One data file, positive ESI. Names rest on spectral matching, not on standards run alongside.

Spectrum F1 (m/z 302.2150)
55.0547 [66][C4H7+] 57.0704 [41][C4H9+] 67.0546 [159][C5H7+] 69.0702 [184][C5H9+] 79.0544 [39] 81.0700 [414][C6H9+] 83.0857 [192][C6H11+] 85.0649 [39] 91.0542 [49][C7H7+] 93.0699 [101][C7H9+] 95.0856 [500][C7H11+] 97.1013 [135][C7H13+] 105.0701 [66][C8H9+] 107.0857 [145][C8H11+] 109.1014 [467][C8H13+] 111.1170 [46][C8H15+] 119.0858 [153][C9H11+] 121.1014 [100][C9H13+] 123.0807 [58][C8H11O+] 123.1171 [153][C9H15+] 133.1015 [215][C10H13+] 135.1171 [48][C10H15+] 137.0965 [83][C9H13O+] 147.1171 [119][C11H15+] 149.1327 [70][C11H17+] 151.1119 [52][C10H15O+] 161.1325 [75][C12H17+] 163.1482 [122][C12H19+] 165.1639 [999][C12H21+] 166.1672 [125] 189.1642 [710][C14H21+] 190.1675 [110] 207.1747 [357][C14H23O+ loss of C2H9NOS] 208.1780 [64] 225.1850 [41][C14H25O2+ loss of C2H7NS] 285.1884 [170][C16H29O2S+ loss of NH3]
Best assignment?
Ion formula probably C16H32NO2S+. Retention 4.4 min.

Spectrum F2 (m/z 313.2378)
57.0705 [230][C4H9+] 67.0546 [309][C5H7+] 69.0703 [294][C5H9+] 71.0860 [139][C5H11+] 79.0545 [139][C6H7+] 81.0701 [494][C6H9+] 85.1013 [957][C6H13+] 93.0700 [307][C7H9+] 95.0856 [703][C7H11+] 97.0651 [240][C6H9O+] 97.1015 [141][C7H13+] 99.0807 [178][C6H11O+] 105.0702 [194][C8H9+] 107.0856 [271][C8H11+] 109.1016 [136][C8H13+] 112.0760 [259] 113.0962 [999][C7H13O+] 119.0860 [188][C9H11+] 121.1014 [429][C9H13+] 133.1019 [160][C10H13+] 139.1122 [356][C9H15O+] 147.1172 [266][C11H15+] 149.0965 [128][C10H13O+] 157.1227 [129][C9H17O2+] 165.1277 [336][C11H17O+] 167.0859 [306] 167.1071 [161][C10H15O2+] 169.0652 [271] 183.1387 [186][C11H19O2+] 185.1176 [133][C10H17O3+] 229.0860 [493] 255.1137 [145] 277.2163 [661][C18H29O2+ loss of 2 H2O] 278.2204 [136] 295.2269 [592][C18H31O3+ loss of H2O] 296.2307 [129]
Identity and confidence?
The ion is C18H33O4+. Retention 4.4 min.

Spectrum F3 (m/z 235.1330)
71.0495 [35] 85.0650 [43][C5H9O+] 102.0551 [65] 107.0493 [86][C7H7O+] 113.0599 [48][C6H9O2+] 133.0652 [356][C9H9O+] 134.0685 [35] 135.0808 [182][C9H11O+] 149.0599 [37] 160.0607 [24] 161.0962 [999][C11H13O+ loss of C3H6O2] 162.0995 [122] 165.0912 [67][C10H13O2+ loss of C4H6O] 172.9777 [22] 175.1120 [35] 189.1278 [40][C13H17O+ loss of CH2O2] 191.1072 [27] 213.9231 [22] 235.1330 [42][precursor]
Identity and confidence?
The ion is C14H19O3+. Retention 4.4 min.

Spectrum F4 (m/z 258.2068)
57.0704 [52][C4H9+] 62.9823 [87] 67.0547 [65][C5H7+] 69.0703 [64][C5H9+] 72.0813 [50][C4H10N+] 81.0701 [206][C6H9+] 83.0858 [115][C6H11+] 95.0858 [104][C7H11+] 97.0648 [86][C6H9O+] 97.1015 [90][C7H13+] 107.0859 [100][C8H11+] 109.1016 [59][C8H13+] 111.0813 [68][C7H11O+] 121.1016 [109][C9H13+] 123.1173 [56][C9H15+] 131.0860 [45][C10H11+] 135.1177 [51][C10H15+] 137.0966 [49][C9H13O+] 163.1482 [219][C12H19+ loss of C2H9NO3] 167.0860 [59] 168.0894 [122] 173.1331 [110][C13H17+ loss of CH11NO3] 180.1750 [254][C12H22N+ loss of C2H6O3] 181.1593 [90][C12H21O+ loss of C2H7NO2] 181.1789 [50] 187.1492 [112][C14H19+ loss of H9NO3] 207.8765 [74] 208.1699 [210][C13H22NO+ loss of CH6O2] 223.1700 [176][C14H23O2+ loss of H2O + NH3] 224.1729 [58] 225.8869 [70] 226.1804 [999][C13H24NO2+ loss of CH4O] 227.1844 [179] 235.8713 [87] 241.1808 [112][C14H25O3+ loss of NH3] 258.2063 [52][precursor]
What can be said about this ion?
The ion is C14H28NO3+. Retention 4.5 min.

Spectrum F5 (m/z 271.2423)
55.0548 [23][C4H7+] 67.0546 [52][C5H7+] 69.0703 [81][C5H9+] 81.0701 [182][C6H9+] 83.0857 [43][C6H11+] 93.0700 [83][C7H9+] 95.0856 [300][C7H11+] 97.1013 [35][C7H13+] 105.0701 [87][C8H9+] 107.0857 [196][C8H11+] 109.1014 [247][C8H13+] 110.1048 [30] 119.0858 [140][C9H11+] 121.1015 [217][C9H13+] 123.1171 [105][C9H15+] 133.1016 [105][C10H13+] 135.1173 [102][C10H15+] 145.1016 [42][C11H13+] 147.1171 [122][C11H15+] 149.1328 [176][C11H17+] 159.1169 [86][C12H15+] 161.1326 [226][C12H17+] 163.1482 [190][C12H19+] 173.1329 [53][C13H17+ loss of C7H14] 175.1484 [144][C13H19+ loss of C7H12] 177.1642 [65][C13H21+ loss of C7H10] 187.1486 [53][C14H19+ loss of C6H12] 189.1643 [87][C14H21+ loss of C6H10] 201.1644 [151][C15H21+ loss of C5H10] 210.1208 [25] 215.1797 [220][C16H23+ loss of C4H8] 216.1830 [49] 229.1953 [28][C17H25+ loss of C3H6] 235.1692 [44] 237.1851 [30] 271.2422 [999][precursor]
What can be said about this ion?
The ion is C20H31+. Retention 4.5 min.

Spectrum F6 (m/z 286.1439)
69.0702 [29][C5H9+] 84.0809 [30][C5H10N+ tetrahydropyridinium (piperidine type)] 86.0965 [28][C5H12N+ (*N1CCCCC1)] 112.0759 [65][C6H10NO+ (*C(=O)N1CCCCC1)] 115.0544 [31][C9H7+] 135.0444 [178][C8H7O2+] 143.0494 [48][C10H7O+] 171.0442 [47][C11H7O2+] 173.0601 [40][C11H9O2+ (*C=CC=Cc1ccc2c(c1)OCO2)] 201.0552 [999][C12H9O3+ (*C(=O)C=CC=Cc1ccc2c(c1)OCO2)] 202.0585 [138] 286.1439 [639][precursor]
Identity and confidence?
Piperine, C17H19NO3, [M+H]+, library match (level 2). SMILES O=C(C=CC=Cc1ccc2c(c1)OCO2)N1CCCCC1. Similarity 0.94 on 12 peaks. Retention 4.6 min.

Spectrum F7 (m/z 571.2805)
112.0759 [32] 135.0444 [53][C8H7O2+] 201.0552 [470][C12H9O3+] 202.0586 [56] 286.1440 [999][C17H20NO3+] 287.1474 [184]
Which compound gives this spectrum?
The ion is C34H39N2O6+. Likely class: Benzodioxoles. Retention 4.6 min.

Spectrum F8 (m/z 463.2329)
71.0131 [37] 73.0287 [61][C3H5O2+] 83.0857 [23] 85.0286 [227][C4H5O2+] 95.0128 [99][C5H3O2+] 97.0285 [25] 99.0078 [36] 101.0235 [24] 103.0391 [54][C4H7O3+] 109.1014 [33] 113.0235 [161][C5H5O3+] 123.1171 [22] 131.0343 [60][C5H7O4+] 141.0187 [823][C6H5O4+] 142.0219 [61] 149.0600 [96][C9H9O2+] 159.0289 [90][C6H7O5+] 163.0755 [93][C10H11O2+] 165.0913 [131][C10H13O2+] 175.0758 [29] 191.1071 [999][C12H15O2+] 192.1104 [130] 203.1073 [36] 205.1227 [797][C13H17O2+] 206.1261 [124] 217.1225 [248][C14H17O2+] 218.1258 [38] 231.1382 [61][C15H19O2+] 243.1381 [21] 245.1538 [191][C16H21O2+] 246.1575 [32] 285.1852 [49][C19H25O2+] 287.2008 [574][C19H27O2+] 288.2041 [122] 297.1850 [30] 367.1385 [32]
Annotation?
The ion is C25H35O8+. Retention 4.6 min.

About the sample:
Species: Homo sapiens
Instrument: Q Exactive
Study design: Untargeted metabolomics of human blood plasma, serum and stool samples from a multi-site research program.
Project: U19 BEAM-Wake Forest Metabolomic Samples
